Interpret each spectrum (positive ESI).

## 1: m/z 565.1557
{"ms2": [[287.0544,288],[295.0610,146,"C17H11O5+"],[325.0701,338],[337.0714,216,"C19H13O6+"],[349.0701,228],[379.0816,608],[391.0813,501],[397.0910,269],[409.0919,999],[427.1031,965,"C22H19O9+"],[433.0937,186,"C24H17O8+"],[445.0984,158,"C18H21O13+"],[451.1016,223],[457.1088,188],[469.1122,158],[475.1068,182],[481.1154,336,"C25H21O10+ (CH8O4 lost)"],[493.1121,219],[499.1239,235,"C25H23O11+ (CH6O3 lost)"],[511.1239,643,"C26H23O11+ (3 H2O lost)"],[529.1350,378,"C26H25O12+ (2 H2O lost)"],[547.1461,153]]}
Assignment: [M+H]+, C26H28O14, O=c1cc(-c2ccc(O)cc2)oc2c(C3OC(CO)C(O)C(O)C3O)c(O)c(C3OCC(O)C(O)C3O)c(O)c12, Isoschaftoside [level 2] Could also be Schaftoside (O=c1cc(-c2ccc(O)cc2)oc2c(C3OCC(O)C(O)C3O)c(O)c(C3OC(CO)C(O)C(O)C3O)c(O)c12). Compound class: Flavonoids. Retention time: 231 s.

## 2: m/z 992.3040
{"ms2": [[106.0292,845,"C6H4NO+"],[111.0449,42,"C6H7O2+"],[124.0397,163,"C6H6NO2+"],[129.0552,96,"C6H9O3+"],[142.8771,45],[234.0760,132,"C12H12NO4+"],[252.0872,510,"C12H14NO5+"],[287.0551,999,"C15H11O6+"],[290.7065,49],[292.8333,58],[414.1404,203,"C18H24NO10+"],[433.1143,364,"C21H21O10+"],[446.2500,64,"C32H32NO+"],[533.6064,56]]}
Assignment: C45H54NO24+; most likely C45H53NO24 as [M+H]+. No structure assigned. Likely class: Flavonoids. Estimated probability 0.91. Retention time: 230 s.

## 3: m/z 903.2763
{"ms2": [[71.0498,83,"C4H7O+"],[83.0500,29],[85.0291,252,"C4H5O2+"],[97.0288,22],[111.0446,36],[129.0549,135,"C6H9O3+"],[145.0491,24],[147.0653,42,"C6H11O4+"],[239.0907,24],[287.0552,595,"C15H11O6+"],[303.0503,999,"C15H11O7+"],[337.0074,24],[433.1150,111,"C21H21O10+"],[449.1084,346,"C21H21O11+"],[712.8615,22],[747.5701,46],[747.6915,29],[810.4863,21],[896.2243,22]]}
Assignment: [M+H]+ of C39H50O24: CC1OC(OCC2OC(Oc3c(-c4ccc(O)cc4)oc4cc(OC5OC(CO)C(O)C(O)C5OC5OC(C)C(O)C(O)C5O)cc(O)c4c3=O)C(O)C(O)C2O)C(O)C(O)C1O, or an isomer much like it. Likely class: Flavonoids. Estimated probability 0.94. Retention time: 117 s.

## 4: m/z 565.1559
{"ms2": [[295.0601,180,"C17H11O5+"],[307.0610,189,"C18H11O5+"],[325.0714,420,"C18H13O6+"],[333.7581,188],[337.0709,234,"C19H13O6+"],[349.0709,217],[355.0811,172,"C19H15O7+"],[379.0807,700],[391.0797,485],[397.0901,313],[409.0923,999],[421.0926,212,"C23H17O8+"],[427.1023,947,"C22H19O9+"],[433.0940,238,"C24H17O8+"],[451.1053,188],[457.1064,220],[469.1125,154],[481.1134,416,"C25H21O10+ (CH8O4 lost)"],[493.1153,250,"C26H21O10+ (H8O4 lost)"],[499.1240,238,"C25H23O11+ (CH6O3 lost)"],[511.1243,600,"C26H23O11+ (3 H2O lost)"],[529.1343,339,"C26H25O12+ (2 H2O lost)"]]}
Assignment: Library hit: Isoschaftoside; C26H28O14; [M+H]+; O=c1cc(-c2ccc(O)cc2)oc2c(C3OC(CO)C(O)C(O)C3O)c(O)c(C3OCC(O)C(O)C3O)c(O)c12. Ambiguous: Schaftoside (O=c1cc(-c2ccc(O)cc2)oc2c(C3OCC(O)C(O)C3O)c(O)c(C3OC(CO)C(O)C(O)C3O)c(O)c12) fits too. Compound class: Phenylpropanoids and polyketides > Flavonoids. Retention time: 226 s.

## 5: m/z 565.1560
{"ms2": [[215.9835,77],[287.0555,999,"C15H11O6+"],[325.0702,249],[337.0716,144,"C19H13O6+"],[349.0698,179],[355.0823,90,"C19H15O7+"],[379.0822,592],[391.0805,372],[397.0939,168,"C21H17O8+"],[409.0913,615],[421.0915,122,"C23H17O8+"],[427.1031,614,"C22H19O9+"],[433.0956,114],[439.1003,119],[451.1052,115],[469.1125,168,"C24H21O10+ (C2H8O4 lost)"],[475.1076,98],[481.1133,237,"C25H21O10+ (CH8O4 lost)"],[499.1249,125,"C25H23O11+ (CH6O3 lost)"],[511.1231,441,"C26H23O11+ (3 H2O lost)"],[529.1342,244,"C26H25O12+ (2 H2O lost)"],[547.1440,109]]}
Assignment: [M+H]+ of C26H28O14: Isoschaftoside, O=c1cc(-c2ccc(O)cc2)oc2c(C3OC(CO)C(O)C(O)C3O)c(O)c(C3OCC(O)C(O)C3O)c(O)c12, or an isomer much like it. Likely class: Flavonoids. Estimated probability 0.93. Retention time: 235 s.
Chance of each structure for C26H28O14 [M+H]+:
  Isoschaftoside, O=c1cc(-c2ccc(O)cc2)oc2c(C3OC(CO)C(O)C(O)C3O)c(O)c(C3OCC(O)C(O)C3O)c(O)c12, p=31%
  Schaftoside, O=c1cc(-c2ccc(O)cc2)oc2c(C3OCC(O)C(O)C3O)c(O)c(C3OC(CO)C(O)C(O)C3O)c(O)c12, p=27%
  Apigenin 6-C-glucoside 8-C-arabinoside, O=c1cc(-c2ccc(O)cc2)oc2c(C3OC(CO)C(O)C3O)c(O)c(C3OC(CO)C(O)C(O)C3O)c(O)c12, p=4%
  O=c1c(C2OCC(O)C(O)C2O)c(-c2ccc(O)cc2)oc2cc(O)c(C3OC(CO)C(O)C(O)C3O)c(O)c12, p=3%
  other, p=35%

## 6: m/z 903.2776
{"ms2": [[71.0499,65,"C4H7O+"],[85.0291,130,"C4H5O2+"],[111.0444,23],[129.0548,72,"C6H9O3+"],[147.0655,21],[287.0547,28],[303.0500,999,"C15H11O7+"],[449.1082,283,"C21H21O11+"]]}
Assignment: [M+H]+ of C39H50O24: CC1OC(OCC2OC(Oc3c(-c4ccc(O)cc4)oc4cc(OC5OC(CO)C(O)C(O)C5OC5OC(C)C(O)C(O)C5O)cc(O)c4c3=O)C(O)C(O)C2O)C(O)C(O)C1O, or an isomer much like it. Likely class: Flavonoids. Estimated probability 0.96. Retention time: 211 s.

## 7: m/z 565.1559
{"ms2": [[295.0602,145,"C17H11O5+"],[307.0599,189,"C18H11O5+"],[325.0695,370],[337.0712,231,"C19H13O6+"],[349.0705,196],[379.0814,841],[391.0817,556],[397.0906,279],[409.0922,999],[421.0946,153],[427.1027,883,"C22H19O9+"],[433.0934,249,"C24H17O8+"],[445.1025,201],[451.1032,180,"C24H19O9+"],[457.1137,242],[475.1086,156,"C19H23O14+ (C7H6 lost)"],[481.1146,410,"C25H21O10+ (CH8O4 lost)"],[493.1141,252,"C26H21O10+ (H8O4 lost)"],[499.1263,296],[511.1246,591,"C26H23O11+ (3 H2O lost)"],[529.1362,301,"C26H25O12+ (2 H2O lost)"],[547.1483,191]]}
Assignment: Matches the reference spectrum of Isoschaftoside. Formula C26H28O14, ion [M+H]+, structure c1c(-c2ccc(O)cc2)oc2c(C3OC(CO)C(O)C(O)C3O)c(O)c(C3OCC(O)C(O)C3O)c(O)c2c1=O. Ambiguous: Schaftoside (O=c1cc(-c2ccc(O)cc2)oc2c(C3OCC(O)C(O)C3O)c(O)c(C3OC(CO)C(O)C(O)C3O)c(O)c12) fits too. Compound class: Flavonoids. Retention time: 227 s.

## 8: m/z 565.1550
{"ms2": [[295.0600,105,"C17H11O5+"],[307.0610,101,"C18H11O5+"],[325.0709,332,"C18H13O6+"],[337.0712,165,"C19H13O6+"],[349.0710,159],[355.0820,105,"C19H15O7+"],[361.0705,121],[379.0817,523],[391.0817,535],[409.0925,947],[427.1031,999,"C22H19O9+"],[433.0924,140,"C24H17O8+"],[445.0961,100],[457.1116,118],[463.1025,147,"C25H19O9+"],[475.1055,124],[481.1136,342,"C25H21O10+ (CH8O4 lost)"],[493.1134,162,"C26H21O10+ (H8O4 lost)"],[499.1240,223,"C25H23O11+ (CH6O3 lost)"],[511.1245,581,"C26H23O11+ (3 H2O lost)"],[529.1342,251,"C26H25O12+ (2 H2O lost)"],[547.1464,115]]}
Assignment: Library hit: Isoschaftoside; C26H28O14; [M+H]+; O=c1cc(-c2ccc(O)cc2)oc2c(C3OC(CO)C(O)C(O)C3O)c(O)c(C3OCC(O)C(O)C3O)c(O)c12. The spectrum does not separate it from Schaftoside (O=c1cc(-c2ccc(O)cc2)oc2c(C3OCC(O)C(O)C3O)c(O)c(C3OC(CO)C(O)C(O)C3O)c(O)c12). Belongs to Flavonoids. Retention time: 241 s.

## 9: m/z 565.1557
{"ms2": [[287.0566,302],[295.0612,171,"C17H11O5+"],[307.0608,180,"C18H11O5+"],[325.0714,387,"C18H13O6+"],[337.0711,158,"C19H13O6+"],[349.0702,205],[379.0809,803],[391.0821,530],[397.0925,332,"C21H17O8+"],[403.0825,182,"C23H15O7+"],[409.0924,999],[421.0912,161],[427.1035,932,"C22H19O9+"],[433.0927,199,"C24H17O8+"],[457.1088,178],[469.1160,188],[481.1151,436,"C25H21O10+ (CH8O4 lost)"],[493.1151,158,"C26H21O10+ (H8O4 lost)"],[499.1237,262,"C25H23O11+ (CH6O3 lost)"],[511.1241,668,"C26H23O11+ (3 H2O lost)"],[529.1321,271],[547.1470,226]]}
Assignment: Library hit: Isoschaftoside; C26H28O14; [M+H]+; O=c1cc(-c2ccc(O)cc2)oc2c(C3OC(CO)C(O)C(O)C3O)c(O)c(C3OCC(O)C(O)C3O)c(O)c12. The isomer Schaftoside (O=c1cc(-c2ccc(O)cc2)oc2c(C3OCC(O)C(O)C3O)c(O)c(C3OC(CO)C(O)C(O)C3O)c(O)c12) fits about as well. (Phenylpropanoids and polyketides / Flavonoids). Retention time: 229 s.

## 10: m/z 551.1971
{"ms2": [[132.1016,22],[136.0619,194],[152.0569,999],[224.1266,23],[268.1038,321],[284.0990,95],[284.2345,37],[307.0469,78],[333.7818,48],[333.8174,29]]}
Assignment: No annotation. Retention time: 138 s.

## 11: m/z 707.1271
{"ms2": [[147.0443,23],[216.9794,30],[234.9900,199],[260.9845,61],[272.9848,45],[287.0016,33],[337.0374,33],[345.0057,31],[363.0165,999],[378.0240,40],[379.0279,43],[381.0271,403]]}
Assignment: Unassigned. Retention time: 250 s.

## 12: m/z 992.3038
{"ms2": [[78.0345,51,"C5H4N+"],[83.0498,59,"C5H7O+"],[84.9994,22],[85.0290,44,"C4H5O2+"],[106.0292,999,"C6H4NO+"],[111.0444,69,"C6H7O2+"],[124.0395,212,"C6H6NO2+"],[129.0551,86,"C6H9O3+"],[234.0767,133,"C12H12NO4+"],[252.0864,504,"C12H14NO5+"],[287.0553,989,"C15H11O6+"],[414.1401,209,"C18H24NO10+"],[433.1136,415,"C21H21O10+"],[446.2728,28]]}
Assignment: The ion is C45H54NO24+. Likely class: Flavonoids. Estimated probability 0.91. Retention time: 229 s.

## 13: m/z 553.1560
{"ms2": [[121.0286,642,"C7H5O2+"],[163.0392,302,"C9H7O3+"],[229.0484,123],[249.0396,118,"C12H9O6+"],[261.0392,198,"C13H9O6+"],[279.0498,223,"C13H11O7+"],[291.0500,127,"C14H11O7+"],[301.0715,146,"C16H13O6+"],[309.0610,231,"C14H13O8+"],[315.0503,469,"C16H11O7+"],[319.0825,123,"C16H15O7+"],[333.0606,437,"C16H13O8+"],[345.0596,381],[363.0710,999,"C17H15O9+"],[379.0811,160],[381.0817,401,"C17H17O10+"],[397.0927,122],[433.0929,149,"C24H17O8+"],[451.1068,135],[463.1031,136,"C25H19O9+ (H10O5 lost)"],[469.1115,123],[481.1153,207,"C25H21O10+ (H8O4 lost)"]]}
Assignment: C25H29O14+; most likely C25H28O14 as [M+H]+. No structure assigned. Estimated probability 0.99. Retention time: 236 s.

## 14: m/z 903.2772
{"ms2": [[71.0499,72,"C4H7O+"],[85.0290,154,"C4H5O2+"],[129.0547,97,"C6H9O3+"],[287.0551,139,"C15H11O6+"],[303.0501,999,"C15H11O7+"],[449.1083,332,"C21H21O11+"]]}
Assignment: [M+H]+ of C39H50O24: CC1OC(OCC2OC(Oc3c(-c4ccc(O)cc4)oc4cc(OC5OC(CO)C(O)C(O)C5OC5OC(C)C(O)C(O)C5O)cc(O)c4c3=O)C(O)C(O)C2O)C(O)C(O)C1O, or an isomer much like it. Likely class: Flavonoids. Estimated probability 0.96. Retention time: 213 s.

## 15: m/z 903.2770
{"ms2": [[71.0499,65,"C4H7O+"],[85.0290,138,"C4H5O2+"],[129.0546,51,"C6H9O3+"],[270.9919,26],[287.0551,999,"C15H11O6+"],[303.0485,28],[333.7271,44],[333.7653,54],[333.8197,41],[415.1000,27],[433.1104,32],[449.1081,401,"C21H21O11+"],[550.7064,33],[654.2009,27],[670.4402,30],[746.3388,43],[831.8248,28],[858.8741,29],[862.6520,24]]}
Assignment: Level 3: C39H50O24 | [M+H]+ | CC1OC(OCC2OC(Oc3c(-c4ccc(O)cc4)oc4cc(OC5OC(CO)C(O)C(O)C5OC5OC(C)C(O)C(O)C5O)cc(O)c4c3=O)C(O)C(O)C2O)C(O)C(O)C1O or isomer. Compound class: Flavonoids. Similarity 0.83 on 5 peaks. Retention time: 196 s.

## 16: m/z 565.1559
{"ms2": [[287.0555,233],[307.0600,179,"C18H11O5+"],[325.0699,401],[337.0715,272,"C19H13O6+"],[349.0712,250],[355.0805,171],[379.0818,870],[391.0815,672],[397.0913,367],[409.0924,969],[427.1031,999,"C22H19O9+"],[433.0941,268,"C24H17O8+"],[445.1114,251],[451.1025,246,"C24H19O9+"],[457.1101,186],[469.1142,197,"C24H21O10+ (C2H8O4 lost)"],[481.1124,418],[493.1144,293,"C26H21O10+ (H8O4 lost)"],[499.1229,252],[511.1238,714,"C26H23O11+ (3 H2O lost)"],[529.1365,418,"C26H25O12+ (2 H2O lost)"],[547.1461,197]]}
Assignment: Isoschaftoside, C26H28O14, [M+H]+, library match (level 2). SMILES O=c1cc(-c2ccc(O)cc2)oc2c(C3OC(CO)C(O)C(O)C3O)c(O)c(C3OCC(O)C(O)C3O)c(O)c12 Alternative with the same formula: Schaftoside (O=c1cc(-c2ccc(O)cc2)oc2c(C3OCC(O)C(O)C3O)c(O)c(C3OC(CO)C(O)C(O)C3O)c(O)c12). Compound class: Flavonoids. Retention time: 228 s.

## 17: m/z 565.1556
{"ms2": [[287.0561,237],[325.0712,355,"C18H13O6+"],[337.0706,162,"C19H13O6+"],[349.0723,226],[379.0820,724],[391.0825,493],[397.0925,280,"C21H17O8+"],[409.0924,999],[427.1025,992,"C22H19O9+"],[433.0942,195,"C24H17O8+"],[439.1009,156],[445.1013,165],[451.1037,153,"C24H19O9+"],[457.1065,164],[469.1153,196,"C24H21O10+ (C2H8O4 lost)"],[475.1067,171],[481.1125,380,"C25H21O10+ (CH8O4 lost)"],[493.1138,274,"C26H21O10+ (H8O4 lost)"],[499.1268,234],[511.1250,551,"C26H23O11+ (3 H2O lost)"],[529.1334,377],[547.1478,188]]}
Assignment: Level 2: Isoschaftoside | C26H28O14 | [M+H]+ | O=c1cc(-c2ccc(O)cc2)oc2c(C3OC(CO)C(O)C(O)C3O)c(O)c(C3OCC(O)C(O)C3O)c(O)c12 Alternative with the same formula: Schaftoside (O=c1cc(-c2ccc(O)cc2)oc2c(C3OCC(O)C(O)C3O)c(O)c(C3OC(CO)C(O)C(O)C3O)c(O)c12). Compound class: Flavonoids. Retention time: 230 s.

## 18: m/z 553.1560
{"ms2": [[121.0289,589,"C7H5O2+"],[163.0390,252,"C9H7O3+"],[249.0400,143,"C12H9O6+"],[261.0399,228,"C13H9O6+"],[271.0603,126,"C15H11O5+"],[279.0507,170,"C13H11O7+"],[301.0724,168],[309.0609,148,"C14H13O8+"],[315.0506,365,"C16H11O7+"],[333.0614,311,"C16H13O8+"],[345.0614,455,"C17H13O8+"],[363.0713,999,"C17H15O9+"],[379.0811,194],[381.0819,405,"C17H17O10+"],[409.0933,133,"C22H17O8+"],[427.1039,129,"C22H19O9+"],[433.0916,158,"C24H17O8+"],[463.1030,119,"C25H19O9+ (H10O5 lost)"],[469.1133,133,"C24H21O10+ (CH8O4 lost)"],[481.1137,192,"C25H21O10+ (H8O4 lost)"],[499.1231,114,"C25H23O11+ (3 H2O lost)"],[517.1351,123,"C25H25O12+ (2 H2O lost)"]]}
Assignment: C25H29O14+; most likely C25H28O14 as [M+H]+. No structure assigned. Estimated probability 0.99. Retention time: 234 s.

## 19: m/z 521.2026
{"ms2": [[103.0549,45,"C8H7+"],[131.0494,999,"C9H7O+"],[137.0603,31],[161.0601,149,"C10H9O2+"],[163.0755,465,"C10H11O2+"],[187.0757,23],[333.7497,24],[333.7874,23]]}
Assignment: The ion is C26H33O11+. Estimated probability 1.00. Retention time: 227 s.

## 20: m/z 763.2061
{"ms2": [[331.1003,243,"C12H20NaO9+"],[477.1585,999,"C18H30NaO13+"],[617.1476,24],[763.2060,539,"C33H40NaO19+ (precursor)"]]}
Assignment: [M+Na]+ of C33H40O19: Clitorin, CC1OC(OCC2OC(Oc3c(-c4ccc(O)cc4)oc4cc(O)cc(O)c4c3=O)C(OC3OC(C)C(O)C(O)C3O)C(O)C2O)C(O)C(O)C1O, or an isomer much like it. Likely class: Flavonoids. Estimated probability 0.97. Retention time: 251 s.
Chance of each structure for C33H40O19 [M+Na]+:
  Clitorin, CC1OC(OCC2OC(Oc3c(-c4ccc(O)cc4)oc4cc(O)cc(O)c4c3=O)C(OC3OC(C)C(O)C(O)C3O)C(O)C2O)C(O)C(O)C1O, p=22%
  CC1OC(OCC2OC(Oc3c(-c4ccc(O)cc4)oc4cc(O)cc(O)c4c3=O)C(O)C(OC3OC(C)C(O)C(O)C3O)C2O)C(O)C(O)C1O, p=9%
  other, p=69%

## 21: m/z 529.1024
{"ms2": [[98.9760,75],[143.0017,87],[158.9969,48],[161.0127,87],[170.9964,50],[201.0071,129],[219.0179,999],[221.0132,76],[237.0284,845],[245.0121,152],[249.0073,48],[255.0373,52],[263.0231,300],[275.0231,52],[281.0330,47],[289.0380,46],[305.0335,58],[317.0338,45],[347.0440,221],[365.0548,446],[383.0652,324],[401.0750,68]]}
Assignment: Unknown. Retention time: 251 s.

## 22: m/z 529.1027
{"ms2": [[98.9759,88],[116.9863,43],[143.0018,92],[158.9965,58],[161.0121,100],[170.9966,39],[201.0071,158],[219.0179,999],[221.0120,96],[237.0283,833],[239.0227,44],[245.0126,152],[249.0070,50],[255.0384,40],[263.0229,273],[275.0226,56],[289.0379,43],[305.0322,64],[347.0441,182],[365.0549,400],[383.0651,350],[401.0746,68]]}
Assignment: No confident match or formula. Retention time: 249 s.

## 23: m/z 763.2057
{"ms2": [[196.1966,20],[331.1003,378,"C12H20NaO9+"],[362.8908,25],[373.4100,25],[477.1586,34],[617.1487,999,"C27H30NaO15+"],[763.2084,690,"C33H40NaO19+ (precursor)"]]}
Assignment: The ion is C33H40NaO19+. Likely class: Flavonoids. Estimated probability 0.99. Retention time: 234 s.

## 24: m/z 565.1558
{"ms2": [[287.0549,479],[295.0618,137],[325.0703,293],[337.0710,251,"C19H13O6+"],[349.0710,243],[379.0815,655],[391.0816,527],[397.0924,267,"C21H17O8+"],[409.0923,999],[427.1028,821,"C22H19O9+"],[433.0944,235],[445.1076,168],[451.1022,155,"C24H19O9+"],[457.1115,215],[469.1116,150],[475.1052,120],[481.1110,337],[493.1139,190,"C26H21O10+ (H8O4 lost)"],[499.1236,140,"C25H23O11+ (CH6O3 lost)"],[511.1245,548,"C26H23O11+ (3 H2O lost)"],[529.1365,334,"C26H25O12+ (2 H2O lost)"],[547.1450,155]]}
Assignment: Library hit: Isoschaftoside; C26H28O14; [M+H]+; O=c1cc(-c2ccc(O)cc2)oc2c(C3OC(CO)C(O)C(O)C3O)c(O)c(C3OCC(O)C(O)C3O)c(O)c12. The isomer Schaftoside (O=c1cc(-c2ccc(O)cc2)oc2c(C3OCC(O)C(O)C3O)c(O)c(C3OC(CO)C(O)C(O)C3O)c(O)c12) fits about as well. Compound class: Phenylpropanoids and polyketides / Flavonoids. Retention time: 233 s.

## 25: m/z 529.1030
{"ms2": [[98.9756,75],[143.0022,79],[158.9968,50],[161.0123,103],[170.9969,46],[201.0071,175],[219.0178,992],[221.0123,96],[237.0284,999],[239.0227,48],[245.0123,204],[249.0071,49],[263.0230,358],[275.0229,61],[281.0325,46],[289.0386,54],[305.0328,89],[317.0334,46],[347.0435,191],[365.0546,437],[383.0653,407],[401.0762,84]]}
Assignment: Unknown. Retention time: 248 s.

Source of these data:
Species: Melilotus officinalis
MS platform: Orbitrap Fusion
Sample: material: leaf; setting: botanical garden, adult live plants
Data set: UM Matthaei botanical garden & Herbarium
Keywords: Plant peptides
MassIVE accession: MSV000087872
